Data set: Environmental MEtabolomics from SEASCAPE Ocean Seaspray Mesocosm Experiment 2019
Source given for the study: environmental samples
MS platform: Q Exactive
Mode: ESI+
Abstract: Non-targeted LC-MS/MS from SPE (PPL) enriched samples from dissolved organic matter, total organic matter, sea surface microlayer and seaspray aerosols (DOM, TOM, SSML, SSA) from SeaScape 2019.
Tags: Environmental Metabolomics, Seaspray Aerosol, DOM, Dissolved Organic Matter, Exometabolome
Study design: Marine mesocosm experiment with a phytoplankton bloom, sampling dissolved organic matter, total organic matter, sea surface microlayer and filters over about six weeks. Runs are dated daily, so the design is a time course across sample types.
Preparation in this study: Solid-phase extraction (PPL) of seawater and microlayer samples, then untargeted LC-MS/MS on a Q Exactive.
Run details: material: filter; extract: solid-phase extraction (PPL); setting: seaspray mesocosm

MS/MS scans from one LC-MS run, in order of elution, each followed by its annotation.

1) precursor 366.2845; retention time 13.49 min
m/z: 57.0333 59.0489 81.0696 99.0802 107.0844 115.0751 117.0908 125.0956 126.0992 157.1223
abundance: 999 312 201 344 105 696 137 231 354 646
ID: C18H40NO6+; most likely C18H36O6 as [M+NH4]+. No structure assigned.
Structure candidates for C18H36O6 [M+NH4]+, most likely first: C=CCOCC(C)OCC(C)OCC(C)OCC(C)OCC(C)O (38%); C=CCOC(C)COC(C)COC(C)COC(C)COC(C)CO (17%); CC1COC(C)COC(C)COC(C)COC(C)COC(C)CO1 (16%); something else (29%)

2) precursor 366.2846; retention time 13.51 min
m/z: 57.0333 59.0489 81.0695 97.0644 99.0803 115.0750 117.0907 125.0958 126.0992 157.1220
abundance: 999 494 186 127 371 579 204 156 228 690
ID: C18H40NO6+; most likely C18H36O6 as [M+NH4]+. No structure assigned.
Structure candidates for C18H36O6 [M+NH4]+, most likely first: C=CCOCC(C)OCC(C)OCC(C)OCC(C)OCC(C)O (38%); C=CCOC(C)COC(C)COC(C)COC(C)COC(C)CO (17%); CC1COC(C)COC(C)COC(C)COC(C)COC(C)CO1 (16%); something else (29%)

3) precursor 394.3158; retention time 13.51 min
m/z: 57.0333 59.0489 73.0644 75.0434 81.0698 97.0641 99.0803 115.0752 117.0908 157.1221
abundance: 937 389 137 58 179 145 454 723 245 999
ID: C20H44NO6+; most likely C20H40O6 as [M+NH4]+. No structure assigned.
Structure candidates for C20H40O6 [M+NH4]+, most likely first: C=CCOCC(C)OCC(C)OCC(C)OCC(C)OCC(C)OCC (in silico) (8%); C=CCOC(C)COC(C)COC(C)COC(C)COC(C)COCC (in silico) (4%); something else (88%)

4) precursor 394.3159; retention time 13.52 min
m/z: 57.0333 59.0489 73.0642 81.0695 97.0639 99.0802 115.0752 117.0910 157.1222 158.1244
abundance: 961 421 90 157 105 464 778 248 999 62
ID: C20H44NO6+; most likely C20H40O6 as [M+NH4]+. No structure assigned.
Structure candidates for C20H40O6 [M+NH4]+, most likely first: C=CCOCC(C)OCC(C)OCC(C)OCC(C)OCC(C)OCC (in silico) (8%); C=CCOC(C)COC(C)COC(C)COC(C)COC(C)COCC (in silico) (4%); something else (88%)

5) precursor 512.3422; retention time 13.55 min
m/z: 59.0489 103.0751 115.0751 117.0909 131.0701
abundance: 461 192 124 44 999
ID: Tentative composition C24H50NO10+.

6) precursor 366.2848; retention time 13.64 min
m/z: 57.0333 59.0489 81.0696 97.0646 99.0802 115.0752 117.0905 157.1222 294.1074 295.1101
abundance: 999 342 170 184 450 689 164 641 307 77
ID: C18H40NO6+; most likely C18H36O6 as [M+NH4]+. No structure assigned.
Structure candidates for C18H36O6 [M+NH4]+, most likely first: C=CCOCC(C)OCC(C)OCC(C)OCC(C)OCC(C)O (38%); C=CCOC(C)COC(C)COC(C)COC(C)COC(C)CO (17%); CC1COC(C)COC(C)COC(C)COC(C)COC(C)CO1 (16%); something else (29%)

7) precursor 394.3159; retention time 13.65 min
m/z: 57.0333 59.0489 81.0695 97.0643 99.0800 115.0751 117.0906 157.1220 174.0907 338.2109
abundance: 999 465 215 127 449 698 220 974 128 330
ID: C20H44NO6+; most likely C20H40O6 as [M+NH4]+. No structure assigned.
Structure candidates for C20H40O6 [M+NH4]+, most likely first: C=CCOCC(C)OCC(C)OCC(C)OCC(C)OCC(C)OCC (in silico) (8%); C=CCOC(C)COC(C)COC(C)COC(C)COC(C)COCC (in silico) (4%); something else (88%)

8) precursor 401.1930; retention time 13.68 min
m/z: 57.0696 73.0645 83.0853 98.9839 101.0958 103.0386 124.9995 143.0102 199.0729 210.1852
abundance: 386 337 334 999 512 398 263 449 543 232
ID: C16H34O9P+; most likely C16H33O9P as [M+H]+. No structure assigned.
Structure candidates for C16H33O9P [M+H]+, most likely first: CCCCOCCOP(=O)(OCCOCCCC)OCCOCC(=O)O (in silico) (19%); something else (81%)

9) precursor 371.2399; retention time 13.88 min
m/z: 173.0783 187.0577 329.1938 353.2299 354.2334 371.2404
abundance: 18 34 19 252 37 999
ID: C18H36NaO6+; most likely C18H36O6 as [M+Na]+. No structure assigned.

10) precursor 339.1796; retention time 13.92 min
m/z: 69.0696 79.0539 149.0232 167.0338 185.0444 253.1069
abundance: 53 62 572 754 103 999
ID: The ion is C18H27O6+.

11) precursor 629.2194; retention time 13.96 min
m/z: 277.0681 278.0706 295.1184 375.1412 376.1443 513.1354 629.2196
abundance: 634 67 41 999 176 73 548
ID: C30H38NaO13+; most likely C30H38O13 as [M+Na]+. No structure assigned.

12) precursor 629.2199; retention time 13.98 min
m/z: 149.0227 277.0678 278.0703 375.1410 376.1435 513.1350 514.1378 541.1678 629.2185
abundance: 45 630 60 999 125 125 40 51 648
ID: C30H38NaO13+; most likely C30H38O13 as [M+Na]+. No structure assigned.

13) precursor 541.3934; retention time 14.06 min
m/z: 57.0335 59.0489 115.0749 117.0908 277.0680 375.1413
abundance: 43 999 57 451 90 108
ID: PPG (9), C27H56O10, [M+H]+, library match (level 2). SMILES CC(O)COC(C)COC(C)COC(C)COC(C)COC(C)COC(C)COC(C)COC(C)CO

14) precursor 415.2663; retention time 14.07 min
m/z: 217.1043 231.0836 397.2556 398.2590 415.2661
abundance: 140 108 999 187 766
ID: C20H40NaO7+; most likely C20H40O7 as [M+Na]+. No structure assigned.

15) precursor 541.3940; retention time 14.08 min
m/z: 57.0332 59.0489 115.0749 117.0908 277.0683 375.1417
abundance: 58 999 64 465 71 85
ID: [M+H]+, C27H56O10, C(C)(O)COC(C)COC(C)COC(C)COC(C)COC(C)COC(C)COC(C)COC(C)CO, PPG (9) [level 2]

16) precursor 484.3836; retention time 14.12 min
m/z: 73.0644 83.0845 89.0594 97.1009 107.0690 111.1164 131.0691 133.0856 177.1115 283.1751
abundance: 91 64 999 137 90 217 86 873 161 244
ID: C24H54NO8+; most likely C24H50O8 as [M+NH4]+. No structure assigned.
Structure candidates for C24H50O8 [M+NH4]+, most likely first: OCCCCCCCCCCCCOCCOCCOCCOCCOCCOCCO (26%); CCCCCCCCCCC(O)COCCOCCOCCOCCOCCOCCO (6%); something else (68%)

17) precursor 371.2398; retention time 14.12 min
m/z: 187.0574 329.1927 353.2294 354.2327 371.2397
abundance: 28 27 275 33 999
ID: C18H36NaO6+; most likely C18H36O6 as [M+Na]+. No structure assigned.

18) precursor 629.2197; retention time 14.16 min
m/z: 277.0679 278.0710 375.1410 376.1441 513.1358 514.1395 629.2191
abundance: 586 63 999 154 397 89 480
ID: C30H38NaO13+; most likely C30H38O13 as [M+Na]+. No structure assigned.

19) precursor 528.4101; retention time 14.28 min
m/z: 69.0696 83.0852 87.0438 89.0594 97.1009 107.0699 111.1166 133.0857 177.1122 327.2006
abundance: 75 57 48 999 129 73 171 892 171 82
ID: C26H58NO9+; most likely C26H54O9 as [M+NH4]+. No structure assigned.
Structure candidates for C26H54O9 [M+NH4]+, most likely first: CCCCCCCCCCC(O)COCCOCCOCCOCCOCCOCCOCCO (15%); OCCCCCCCCCCCCOCCOCCOCCOCCOCCOCCOCCO (in silico) (5%); CCCCCCCCCCCC(O)OCCOCCOCCOCCOCCOCCOCCO (in silico) (3%); something else (77%)

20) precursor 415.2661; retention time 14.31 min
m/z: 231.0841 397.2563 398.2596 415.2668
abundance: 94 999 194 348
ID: C20H40NaO7+; most likely C20H40O7 as [M+Na]+. No structure assigned.

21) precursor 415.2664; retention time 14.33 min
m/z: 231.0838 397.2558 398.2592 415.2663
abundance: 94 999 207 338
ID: C20H40NaO7+; most likely C20H40O7 as [M+Na]+. No structure assigned.

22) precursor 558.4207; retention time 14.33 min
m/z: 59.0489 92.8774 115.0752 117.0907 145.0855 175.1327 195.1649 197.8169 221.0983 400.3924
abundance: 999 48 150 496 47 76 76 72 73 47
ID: C27H56O10, seen as [M+NH4]+; assigned to PPG (9), CC(O)COC(C)COC(C)COC(C)COC(C)COC(C)COC(C)COC(C)COC(C)CO.
Structure candidates for C27H56O10 [M+NH4]+, most likely first: PPG (9), CC(O)COC(C)COC(C)COC(C)COC(C)COC(C)COC(C)COC(C)COC(C)CO (95%); something else (5%)

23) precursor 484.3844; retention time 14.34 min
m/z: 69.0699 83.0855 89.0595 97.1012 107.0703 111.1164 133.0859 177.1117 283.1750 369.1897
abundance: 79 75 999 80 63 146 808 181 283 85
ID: C24H54NO8+; most likely C24H50O8 as [M+NH4]+. No structure assigned.
Structure candidates for C24H50O8 [M+NH4]+, most likely first: OCCCCCCCCCCCCOCCOCCOCCOCCOCCOCCO (26%); CCCCCCCCCCC(O)COCCOCCOCCOCCOCCOCCO (6%); something else (68%)

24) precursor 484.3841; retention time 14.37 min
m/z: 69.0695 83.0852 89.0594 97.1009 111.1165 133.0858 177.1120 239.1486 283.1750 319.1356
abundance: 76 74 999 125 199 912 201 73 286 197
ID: C24H54NO8+; most likely C24H50O8 as [M+NH4]+. No structure assigned.
Structure candidates for C24H50O8 [M+NH4]+, most likely first: OCCCCCCCCCCCCOCCOCCOCCOCCOCCOCCO (26%); CCCCCCCCCCC(O)COCCOCCOCCOCCOCCOCCO (6%); something else (68%)

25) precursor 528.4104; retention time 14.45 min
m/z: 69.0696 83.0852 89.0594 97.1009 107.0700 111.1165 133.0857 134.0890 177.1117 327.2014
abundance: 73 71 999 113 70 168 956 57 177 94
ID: C26H58NO9+; most likely C26H54O9 as [M+NH4]+. No structure assigned.
Structure candidates for C26H54O9 [M+NH4]+, most likely first: CCCCCCCCCCC(O)COCCOCCOCCOCCOCCOCCOCCO (15%); OCCCCCCCCCCCCOCCOCCOCCOCCOCCOCCOCCO (in silico) (5%); CCCCCCCCCCCC(O)OCCOCCOCCOCCOCCOCCOCCO (in silico) (3%); something else (77%)

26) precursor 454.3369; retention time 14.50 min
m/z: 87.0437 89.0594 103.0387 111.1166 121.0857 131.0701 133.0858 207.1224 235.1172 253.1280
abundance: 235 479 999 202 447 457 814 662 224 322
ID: C22H48NO8+; most likely C22H44O8 as [M+NH4]+. No structure assigned.
Structure candidates for C22H44O8 [M+NH4]+, most likely first: O=C(COCCOCCOCCOCCO)OCCCCCCCCCCCCO (in silico) (14%); something else (86%)

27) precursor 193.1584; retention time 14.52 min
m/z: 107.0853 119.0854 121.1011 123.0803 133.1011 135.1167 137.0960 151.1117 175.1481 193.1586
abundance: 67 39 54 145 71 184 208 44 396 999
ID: C13H21O+; most likely C13H20O as [M+H]+. No structure assigned.
Structure candidates for C13H20O [M+H]+, most likely first: beta-ionone, CC(=O)C=CC1=C(C)CCCC1(C)C (26%); something else (74%)

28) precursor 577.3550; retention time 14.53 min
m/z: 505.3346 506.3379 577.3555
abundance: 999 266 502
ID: C27H54NaO11+; most likely C27H54O11 as [M+Na]+. No structure assigned. Another ion of the same compound would help confirm this.

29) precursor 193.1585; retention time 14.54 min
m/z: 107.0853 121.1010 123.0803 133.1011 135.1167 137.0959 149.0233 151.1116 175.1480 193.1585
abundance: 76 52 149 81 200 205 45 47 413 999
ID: C13H21O+; most likely C13H20O as [M+H]+. No structure assigned.
Structure candidates for C13H20O [M+H]+, most likely first: beta-ionone, CC(=O)C=CC1=C(C)CCCC1(C)C (26%); something else (74%)

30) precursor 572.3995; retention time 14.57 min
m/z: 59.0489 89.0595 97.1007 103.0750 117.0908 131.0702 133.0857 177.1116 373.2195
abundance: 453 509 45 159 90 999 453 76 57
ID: C27H58NO11+; most likely C27H54O11 as [M+NH4]+. No structure assigned.

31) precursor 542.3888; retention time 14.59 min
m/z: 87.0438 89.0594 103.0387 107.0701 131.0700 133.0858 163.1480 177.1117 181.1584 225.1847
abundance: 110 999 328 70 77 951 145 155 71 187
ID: C26H56NO10+; most likely C26H52O10 as [M+NH4]+. No structure assigned.

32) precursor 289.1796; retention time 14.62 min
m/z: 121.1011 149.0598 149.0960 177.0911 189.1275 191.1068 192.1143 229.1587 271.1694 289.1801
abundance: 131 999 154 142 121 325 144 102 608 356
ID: The ion is C18H25O3+.

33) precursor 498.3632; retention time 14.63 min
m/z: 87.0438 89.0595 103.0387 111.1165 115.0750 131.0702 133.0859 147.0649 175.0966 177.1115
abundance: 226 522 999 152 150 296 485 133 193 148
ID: C24H52NO9+; most likely C24H48O9 as [M+NH4]+. No structure assigned.
Structure candidates for C24H48O9 [M+NH4]+, most likely first: O=C(COCCOCCOCCOCCOCCO)OCCCCCCCCCCCCO (in silico) (11%); something else (89%)

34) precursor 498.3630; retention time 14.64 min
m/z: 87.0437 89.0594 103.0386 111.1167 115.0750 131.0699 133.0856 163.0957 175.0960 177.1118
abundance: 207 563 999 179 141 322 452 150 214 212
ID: C24H52NO9+; most likely C24H48O9 as [M+NH4]+. No structure assigned.
Structure candidates for C24H48O9 [M+NH4]+, most likely first: O=C(COCCOCCOCCOCCOCCO)OCCCCCCCCCCCCO (in silico) (11%); something else (89%)

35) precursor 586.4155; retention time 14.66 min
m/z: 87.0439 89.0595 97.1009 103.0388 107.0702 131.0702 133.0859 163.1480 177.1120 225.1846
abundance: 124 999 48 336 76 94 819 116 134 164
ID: C28H60NO11+; most likely C28H56O11 as [M+NH4]+. No structure assigned.

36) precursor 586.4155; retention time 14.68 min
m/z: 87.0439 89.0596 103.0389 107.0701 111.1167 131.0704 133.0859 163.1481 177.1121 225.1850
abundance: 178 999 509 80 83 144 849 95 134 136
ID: C28H60NO11+; most likely C28H56O11 as [M+NH4]+. No structure assigned.

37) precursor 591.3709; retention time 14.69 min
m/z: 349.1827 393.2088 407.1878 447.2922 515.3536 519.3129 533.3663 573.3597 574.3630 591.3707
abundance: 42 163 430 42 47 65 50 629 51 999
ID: The ion is C28H56NaO11+. Another ion of the same compound would help confirm this.

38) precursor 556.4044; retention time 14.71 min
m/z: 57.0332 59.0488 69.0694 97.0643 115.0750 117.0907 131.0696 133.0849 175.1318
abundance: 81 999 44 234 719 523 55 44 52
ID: C27H58NO10+; most likely C27H54O10 as [M+NH4]+. No structure assigned.
Structure candidates for C27H54O10 [M+NH4]+, most likely first: CC(O)COC(C)COC(C)COC(C)COC(C)COC(C)COC(C)COC(C)COCC1CO1 (in silico) (11%); CC(CO)OCC(C)OCC(C)OCC(C)OCC(C)OCC(C)OCC(C)OCC(C)OCC1CO1 (in silico) (3%); something else (86%)
